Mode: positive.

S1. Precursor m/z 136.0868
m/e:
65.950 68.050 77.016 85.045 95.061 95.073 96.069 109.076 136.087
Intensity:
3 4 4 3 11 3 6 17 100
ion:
- [C4H6N+ (C3H4N2 lost)] - - [C5H7N2+ (C2H3N lost)] - - [C6H9N2+ (HCN lost)] [C7H10N3+ precursor]
Call: Composition C7H10N3+; not identified further. (p = 1.00). Eluted at 16.7 min.

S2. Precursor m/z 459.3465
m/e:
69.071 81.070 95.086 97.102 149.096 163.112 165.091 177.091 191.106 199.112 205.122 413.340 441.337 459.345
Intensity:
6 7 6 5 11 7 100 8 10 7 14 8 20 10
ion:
[C5H9+] [C6H9+] [C7H11+] [C7H13+] [C10H13O+] [C11H15O+] [C10H13O2+] [C11H13O2+] [C12H15O2+] [C14H15O+] [C13H17O2+] - [C29H45O3+ (H2O lost)] [C29H47O4+ precursor]
Call: Composition C29H47O4+; not identified further. Class: Prenol lipids. (p = 1.00). Eluted at 16.7 min.

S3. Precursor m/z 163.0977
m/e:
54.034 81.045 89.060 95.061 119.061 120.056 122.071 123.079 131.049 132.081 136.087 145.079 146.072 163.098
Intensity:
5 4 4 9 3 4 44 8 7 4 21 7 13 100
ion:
[C3H4N+] [C4H5N2+ (C4H6N2 lost)] - [C5H7N2+ (C3H4N2 lost)] [C7H7N2+ (CH4N2 lost)] [C6H6N3+ (C2H5N lost)] [C6H8N3+ (C2H3N lost)] [C6H9N3+•] - - [C7H10N3+ (HCN lost)] - [C8H8N3+ (NH3 lost)] [C8H11N4+ precursor]
Call: Composition C8H11N4+; not identified further. (p = 1.00). Eluted at 16.8 min.

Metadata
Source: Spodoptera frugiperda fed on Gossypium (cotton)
Instrument: Q Exactive
Preparation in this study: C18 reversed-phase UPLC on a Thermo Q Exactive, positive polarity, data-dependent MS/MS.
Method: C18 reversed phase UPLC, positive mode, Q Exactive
Material: larval faeces
Project: Massive Cotton pos gutcontent faeces
